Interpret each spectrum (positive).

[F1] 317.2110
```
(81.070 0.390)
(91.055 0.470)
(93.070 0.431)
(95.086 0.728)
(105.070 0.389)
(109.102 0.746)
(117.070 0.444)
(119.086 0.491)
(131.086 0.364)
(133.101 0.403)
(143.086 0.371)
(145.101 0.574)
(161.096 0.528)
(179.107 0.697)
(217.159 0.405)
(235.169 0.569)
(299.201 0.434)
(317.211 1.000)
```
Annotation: Composition C20H29O3+; not identified further. It comes off at 9.3 min.
Annotated peaks: m/z 81.070 C6H9+; m/z 91.055 C7H7+; m/z 93.070 C7H9+; m/z 95.086 C7H11+; m/z 105.070 C8H9+; m/z 109.102 C8H13+; m/z 117.070 C9H9+; m/z 119.086 C9H11+; m/z 131.086 C10H11+; m/z 133.101 C10H13+; m/z 143.086 C11H11+; m/z 145.101 C11H13+; m/z 161.096 C11H13O+; m/z 179.107 C11H15O2+; m/z 217.159 C15H21O+; m/z 235.169 C15H23O2+ loss of C5H6O; m/z 299.201 C20H27O2+ loss of H2O; m/z 317.211 C20H29O3+ (precursor)

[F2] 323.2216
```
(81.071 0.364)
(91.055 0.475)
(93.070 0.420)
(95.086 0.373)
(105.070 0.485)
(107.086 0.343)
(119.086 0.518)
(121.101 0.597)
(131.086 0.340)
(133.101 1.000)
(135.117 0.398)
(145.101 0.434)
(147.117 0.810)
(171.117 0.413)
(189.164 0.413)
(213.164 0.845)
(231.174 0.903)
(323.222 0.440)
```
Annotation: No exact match. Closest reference: Dihydrotestosterone, CC12CCC3C(CCC4CC(=O)CCC43C)C1CCC2O ([M+H]+ 291.2319), shifted by +31.9898 (+O2). Likely C19H30O4, observed as [M+H]+. The scaffold is a hypothesis. It comes off at 9.1 min.
Annotated peaks: m/z 81.071 C6H9+; m/z 91.055 C7H7+; m/z 93.070 C7H9+; m/z 95.086 C7H11+; m/z 105.070 C8H9+; m/z 107.086 C8H11+; m/z 119.086 C9H11+; m/z 121.101 C9H13+; m/z 131.086 C10H11+; m/z 133.101 C10H13+; m/z 135.117 C10H15+; m/z 145.101 C11H13+; m/z 147.117 C11H15+; m/z 171.117 C13H15+; m/z 189.164 C14H21+; m/z 213.164 C16H21+; m/z 323.222 C19H31O4+ (precursor)

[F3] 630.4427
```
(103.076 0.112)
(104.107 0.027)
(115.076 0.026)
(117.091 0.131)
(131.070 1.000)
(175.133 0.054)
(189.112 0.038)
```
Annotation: Ion C30H64NO12+, likely [M+NH4]+ of C30H60O12; structure open. It comes off at 9.0 min.
Annotated peaks: m/z 103.076 C5H11O2+; m/z 117.091 C6H13O2+; m/z 131.070 C6H11O3+; m/z 175.133 C9H19O3+
Possible structures for C30H60O12 [M+NH4]+ (probability): CC(O)COC(C)COC(C)COC(C)COC(C)COC(C)COC(C)COC(C)COC(C)COC(C)C(=O)O (in silico): 9%; CC(O)COC(C)COC(C)COC(C)COC(C)COC(C)COC(C)COC(C)COC(C)COCCC(=O)O: 6%; none of these: 85%

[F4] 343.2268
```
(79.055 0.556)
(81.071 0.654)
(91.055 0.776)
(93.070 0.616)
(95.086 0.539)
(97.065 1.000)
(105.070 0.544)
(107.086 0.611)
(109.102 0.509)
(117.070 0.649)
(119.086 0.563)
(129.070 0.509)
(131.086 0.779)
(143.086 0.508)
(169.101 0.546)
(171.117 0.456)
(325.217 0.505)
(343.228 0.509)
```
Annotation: Composition C22H31O3+; not identified further. It comes off at 9.5 min.
Annotated peaks: m/z 79.055 C6H7+; m/z 81.071 C6H9+; m/z 91.055 C7H7+; m/z 93.070 C7H9+; m/z 95.086 C7H11+; m/z 97.065 C6H9O+; m/z 105.070 C8H9+; m/z 107.086 C8H11+; m/z 109.102 C8H13+; m/z 117.070 C9H9+; m/z 119.086 C9H11+; m/z 129.070 C10H9+; m/z 131.086 C10H11+; m/z 143.086 C11H11+; m/z 169.101 C13H13+; m/z 171.117 C13H15+; m/z 325.217 C22H29O2+ loss of H2O; m/z 343.228 C22H31O3+ (precursor)

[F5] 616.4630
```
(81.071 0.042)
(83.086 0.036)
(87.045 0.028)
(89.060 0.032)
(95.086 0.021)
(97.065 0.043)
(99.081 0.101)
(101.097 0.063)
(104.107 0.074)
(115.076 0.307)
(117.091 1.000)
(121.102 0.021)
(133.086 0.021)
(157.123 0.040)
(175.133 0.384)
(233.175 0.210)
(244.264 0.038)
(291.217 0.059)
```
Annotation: [M+NH4]+ of C30H62O11: PPG (10), CC(O)COC(C)COC(C)COC(C)COC(C)COC(C)COC(C)COC(C)COC(C)COC(C)CO, or an isomer much like it. It comes off at 9.3 min.
Annotated peaks: m/z 81.071 C6H9+; m/z 97.065 C6H9O+; m/z 99.081 C6H11O+; m/z 101.097 C6H13O+; m/z 115.076 C6H11O2+; m/z 117.091 C6H13O2+; m/z 175.133 C9H19O3+; m/z 233.175 C12H25O4+; m/z 291.217 C15H31O5+
Possible structures for C30H62O11 [M+NH4]+ (probability): PPG (10), CC(O)COC(C)COC(C)COC(C)COC(C)COC(C)COC(C)COC(C)COC(C)COC(C)CO: 47%; CC(O)COC(C)COC(C)COC(C)COC(C)COCC(C)OCC(C)OCC(C)OCC(C)OCC(C)O: 10%; none of these: 43%

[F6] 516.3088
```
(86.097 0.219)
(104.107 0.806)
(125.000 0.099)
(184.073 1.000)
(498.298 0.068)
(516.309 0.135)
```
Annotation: Level 3: LPC 18:4 | C26H46NO7P | [M+H]+. It comes off at 9.4 min.
Annotated peaks: m/z 86.097 C5H12N+; m/z 104.107 C5H14NO+; m/z 125.000 C2H6O4P+; m/z 184.073 C5H15NO4P+; m/z 498.298 C26H45NO6P+ loss of H2O; m/z 516.309 C26H47NO7P+ (precursor)

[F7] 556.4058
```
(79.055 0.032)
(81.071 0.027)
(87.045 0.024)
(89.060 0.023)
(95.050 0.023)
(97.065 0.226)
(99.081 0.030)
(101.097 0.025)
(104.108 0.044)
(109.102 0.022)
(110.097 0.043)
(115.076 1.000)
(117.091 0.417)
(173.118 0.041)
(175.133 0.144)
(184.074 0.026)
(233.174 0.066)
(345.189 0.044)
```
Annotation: Ion C27H58NO10+, likely [M+NH4]+ of C27H54O10; structure open. It comes off at 8.8 min.
Annotated peaks: m/z 97.065 C6H9O+; m/z 115.076 C6H11O2+; m/z 117.091 C6H13O2+; m/z 173.118 C9H17O3+; m/z 175.133 C9H19O3+

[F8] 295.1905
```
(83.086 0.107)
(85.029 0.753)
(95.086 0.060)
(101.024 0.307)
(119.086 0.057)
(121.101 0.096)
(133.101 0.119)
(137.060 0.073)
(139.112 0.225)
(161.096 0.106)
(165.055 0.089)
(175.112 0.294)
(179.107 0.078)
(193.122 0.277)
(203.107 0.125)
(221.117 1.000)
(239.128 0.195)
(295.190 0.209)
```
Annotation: Ion C17H27O4+, likely [M+H]+ of C17H26O4; structure open. It comes off at 9.5 min.
Annotated peaks: m/z 83.086 C6H11+; m/z 85.029 C4H5O2+; m/z 95.086 C7H11+; m/z 101.024 C4H5O3+; m/z 119.086 C9H11+; m/z 121.101 C9H13+; m/z 133.101 C10H13+; m/z 137.060 C8H9O2+; m/z 139.112 C9H15O+; m/z 161.096 C11H13O+; m/z 165.055 C9H9O3+; m/z 175.112 C12H15O+; m/z 179.107 C11H15O2+; m/z 193.122 C12H17O2+; m/z 221.117 C13H17O3+ loss of C4H10O; m/z 239.128 C13H19O4+ loss of C4H8; m/z 295.190 C17H27O4+ (precursor)

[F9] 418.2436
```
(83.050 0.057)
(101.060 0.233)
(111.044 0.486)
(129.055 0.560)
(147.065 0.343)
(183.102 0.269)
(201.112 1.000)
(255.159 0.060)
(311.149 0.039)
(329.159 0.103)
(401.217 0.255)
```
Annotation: Tentative: (AA-BD)2 cylic (C20H32O8, [M+NH4]+), O=C1CCCCC(=O)OCCCCOC(=O)CCCCC(=O)OCCCCO1, or a close isomer. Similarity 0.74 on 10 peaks. It comes off at 9.4 min.
Annotated peaks: m/z 83.050 C5H7O+; m/z 101.060 C5H9O2+; m/z 111.044 C6H7O2+; m/z 129.055 C6H9O3+; m/z 147.065 C6H11O4+; m/z 183.102 C10H15O3+; m/z 201.112 C10H17O4+; m/z 255.159 C14H23O4+; m/z 401.217 C20H33O8+ loss of NH3

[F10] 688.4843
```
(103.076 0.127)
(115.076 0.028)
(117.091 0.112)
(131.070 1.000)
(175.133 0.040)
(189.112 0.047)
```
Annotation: Ion C33H70NO13+, likely [M+NH4]+ of C33H66O13; structure open. It comes off at 9.6 min.
Annotated peaks: m/z 103.076 C5H11O2+; m/z 117.091 C6H13O2+; m/z 131.070 C6H11O3+; m/z 175.133 C9H19O3+; m/z 189.112 C9H17O4+
Possible structures for C33H66O13 [M+NH4]+ (probability): CC(O)COC(C)COC(C)COC(C)COC(C)COC(C)COC(C)COC(C)COC(C)COC(C)COC(C)C(=O)O (in silico): 12%; CC(O)COC(C)COC(C)COC(C)COC(C)COC(C)COC(C)COC(C)COC(C)COC(C)COCCC(=O)O: 6%; none of these: 82%

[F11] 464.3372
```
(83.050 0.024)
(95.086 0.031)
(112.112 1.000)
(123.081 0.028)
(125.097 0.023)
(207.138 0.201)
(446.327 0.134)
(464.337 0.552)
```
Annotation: Best ion formula, uncertain: C27H46NO5+. Likely class: Steroids and steroid derivatives. It comes off at 9.1 min.
Annotated peaks: m/z 112.112 C7H14N+; m/z 207.138 C13H19O2+; m/z 446.327 C27H44NO4+ loss of H2O; m/z 464.337 C27H46NO5+ (precursor)

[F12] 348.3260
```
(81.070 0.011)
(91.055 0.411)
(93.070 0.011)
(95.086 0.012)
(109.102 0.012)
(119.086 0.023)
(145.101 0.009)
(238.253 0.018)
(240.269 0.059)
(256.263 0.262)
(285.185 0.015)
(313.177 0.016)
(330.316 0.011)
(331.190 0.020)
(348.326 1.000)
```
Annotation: Composition C23H42NO+; not identified further. Likely class: Benzene and substituted derivatives. It comes off at 9.3 min.
Annotated peaks: m/z 91.055 C7H7+; m/z 119.086 C9H11+; m/z 238.253 C16H32N+; m/z 240.269 C16H34N+; m/z 256.263 C16H34NO+ loss of C7H8; m/z 348.326 C23H42NO+ (precursor)

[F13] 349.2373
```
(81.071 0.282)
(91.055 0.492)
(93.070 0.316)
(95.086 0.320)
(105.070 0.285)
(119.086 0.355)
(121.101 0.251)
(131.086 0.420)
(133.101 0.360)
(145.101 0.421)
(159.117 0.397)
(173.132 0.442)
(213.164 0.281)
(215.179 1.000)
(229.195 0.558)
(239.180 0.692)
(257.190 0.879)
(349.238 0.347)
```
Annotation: Composition C21H33O4+; not identified further. It comes off at 9.0 min.
Annotated peaks: m/z 81.071 C6H9+; m/z 91.055 C7H7+; m/z 93.070 C7H9+; m/z 95.086 C7H11+; m/z 105.070 C8H9+; m/z 119.086 C9H11+; m/z 121.101 C9H13+; m/z 131.086 C10H11+; m/z 133.101 C10H13+; m/z 145.101 C11H13+; m/z 159.117 C12H15+; m/z 173.132 C13H17+; m/z 213.164 C16H21+; m/z 215.179 C16H23+; m/z 229.195 C17H25+; m/z 239.180 C18H23+; m/z 257.190 C18H25O+ loss of C3H8O3; m/z 349.238 C21H33O4+ (precursor)

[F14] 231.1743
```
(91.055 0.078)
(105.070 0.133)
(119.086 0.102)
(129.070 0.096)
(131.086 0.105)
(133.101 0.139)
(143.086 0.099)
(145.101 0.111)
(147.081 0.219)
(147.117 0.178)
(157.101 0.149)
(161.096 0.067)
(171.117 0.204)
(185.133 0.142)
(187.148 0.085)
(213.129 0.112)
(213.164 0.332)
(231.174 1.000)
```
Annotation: Composition C16H23O+; not identified further. It comes off at 9.2 min.
Annotated peaks: m/z 91.055 C7H7+; m/z 105.070 C8H9+; m/z 119.086 C9H11+; m/z 129.070 C10H9+; m/z 131.086 C10H11+; m/z 133.101 C10H13+ loss of C6H10O; m/z 143.086 C11H11+ loss of C5H12O; m/z 145.101 C11H13+ loss of C5H10O; m/z 147.081 C10H11O+ loss of C6H12; m/z 147.117 C11H15+ loss of C5H8O; m/z 157.101 C12H13+ loss of C4H10O; m/z 161.096 C11H13O+ loss of C5H10; m/z 171.117 C13H15+ loss of C3H8O; m/z 185.133 C14H17+ loss of C2H6O; m/z 187.148 C14H19+ loss of C2H4O; m/z 213.164 C16H21+ loss of H2O; m/z 231.174 C16H23O+ (precursor)

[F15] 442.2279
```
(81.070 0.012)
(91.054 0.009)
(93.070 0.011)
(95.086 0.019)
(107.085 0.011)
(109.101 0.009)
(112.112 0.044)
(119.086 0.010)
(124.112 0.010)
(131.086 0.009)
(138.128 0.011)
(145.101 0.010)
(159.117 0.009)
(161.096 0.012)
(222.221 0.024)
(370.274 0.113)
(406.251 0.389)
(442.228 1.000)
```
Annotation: Not annotated. It comes off at 8.9 min.

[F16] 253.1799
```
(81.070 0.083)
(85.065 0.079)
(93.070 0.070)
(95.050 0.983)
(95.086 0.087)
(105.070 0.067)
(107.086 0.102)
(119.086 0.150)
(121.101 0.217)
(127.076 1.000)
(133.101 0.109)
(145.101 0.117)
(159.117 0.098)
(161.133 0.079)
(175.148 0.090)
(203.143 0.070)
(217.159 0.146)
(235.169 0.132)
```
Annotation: Ion C15H25O3+, likely [M+H]+ of C15H24O3; structure open. It comes off at 8.7 min.
Annotated peaks: m/z 81.070 C6H9+; m/z 85.065 C5H9O+; m/z 93.070 C7H9+; m/z 95.050 C6H7O+; m/z 95.086 C7H11+; m/z 105.070 C8H9+; m/z 107.086 C8H11+; m/z 119.086 C9H11+; m/z 121.101 C9H13+; m/z 127.076 C7H11O2+; m/z 133.101 C10H13+; m/z 159.117 C12H15+ loss of C3H10O3; m/z 161.133 C12H17+ loss of C3H8O3; m/z 175.148 C13H19+ loss of C2H6O3; m/z 203.143 C14H19O+ loss of CH6O2; m/z 217.159 C15H21O+ loss of 2 H2O; m/z 235.169 C15H23O2+ loss of H2O

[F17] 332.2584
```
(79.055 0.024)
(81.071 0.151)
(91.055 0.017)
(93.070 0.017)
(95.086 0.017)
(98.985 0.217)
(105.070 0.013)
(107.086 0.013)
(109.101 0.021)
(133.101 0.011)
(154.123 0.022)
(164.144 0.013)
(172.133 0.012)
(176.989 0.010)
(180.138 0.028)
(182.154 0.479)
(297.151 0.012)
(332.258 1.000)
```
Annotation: Composition C21H34NO2+; not identified further. It comes off at 9.2 min.
Annotated peaks: m/z 79.055 C6H7+; m/z 81.071 C6H9+; m/z 109.101 C8H13+; m/z 154.123 C9H16NO+; m/z 180.138 C11H18NO+; m/z 182.154 C11H20NO+; m/z 332.258 C21H34NO2+ (precursor)

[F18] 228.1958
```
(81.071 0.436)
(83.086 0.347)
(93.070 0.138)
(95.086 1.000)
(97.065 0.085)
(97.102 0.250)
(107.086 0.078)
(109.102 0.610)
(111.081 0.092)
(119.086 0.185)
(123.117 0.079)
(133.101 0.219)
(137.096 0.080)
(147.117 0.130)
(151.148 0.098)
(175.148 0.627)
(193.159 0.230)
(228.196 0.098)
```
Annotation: Composition C13H26NO2+; not identified further. Likely class: Fatty Acyls. It comes off at 9.2 min.
Annotated peaks: m/z 81.071 C6H9+; m/z 83.086 C6H11+; m/z 93.070 C7H9+; m/z 95.086 C7H11+; m/z 97.065 C6H9O+; m/z 97.102 C7H13+; m/z 107.086 C8H11+; m/z 109.102 C8H13+; m/z 111.081 C7H11O+; m/z 119.086 C9H11+; m/z 123.117 C9H15+; m/z 133.101 C10H13+ loss of C3H13NO2; m/z 147.117 C11H15+ loss of C2H11NO2; m/z 151.148 C11H19+ loss of C2H7NO2; m/z 175.148 C13H19+ loss of 2 H2O + NH3; m/z 193.159 C13H21O+ loss of H2O + NH3; m/z 228.196 C13H26NO2+ (precursor)

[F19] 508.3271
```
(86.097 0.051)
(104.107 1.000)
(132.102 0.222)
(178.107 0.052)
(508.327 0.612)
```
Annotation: Composition C28H46NO7+; not identified further. It comes off at 9.4 min.
Annotated peaks: m/z 86.097 C5H12N+; m/z 104.107 C5H14NO+; m/z 132.102 C6H14NO2+; m/z 178.107 C7H16NO4+; m/z 508.327 C28H46NO7+ (precursor)

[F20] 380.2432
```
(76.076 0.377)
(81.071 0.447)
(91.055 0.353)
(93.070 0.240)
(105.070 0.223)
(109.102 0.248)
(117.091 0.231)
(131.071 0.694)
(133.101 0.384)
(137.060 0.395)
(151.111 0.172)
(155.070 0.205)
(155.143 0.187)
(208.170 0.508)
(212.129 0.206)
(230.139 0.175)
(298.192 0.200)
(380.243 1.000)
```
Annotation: Composition C21H34NO5+; not identified further. It comes off at 8.9 min.
Annotated peaks: m/z 76.076 C3H10NO+; m/z 81.071 C6H9+; m/z 91.055 C7H7+; m/z 93.070 C7H9+; m/z 105.070 C8H9+; m/z 109.102 C8H13+; m/z 117.091 C6H13O2+; m/z 131.071 C6H11O3+; m/z 133.101 C10H13+; m/z 137.060 C8H9O2+; m/z 151.111 C10H15O+; m/z 155.070 C8H11O3+; m/z 155.143 C10H19O+; m/z 208.170 C13H22NO+; m/z 212.129 C11H18NO3+; m/z 230.139 C11H20NO4+; m/z 380.243 C21H34NO5+ (precursor)

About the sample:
Source given for the study: environmental samples
Instrument: Q Exactive
Preparation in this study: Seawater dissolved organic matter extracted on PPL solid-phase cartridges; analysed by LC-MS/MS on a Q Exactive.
Setting: coastal survey (SMART)
Extract: PPL solid phase extraction
Material: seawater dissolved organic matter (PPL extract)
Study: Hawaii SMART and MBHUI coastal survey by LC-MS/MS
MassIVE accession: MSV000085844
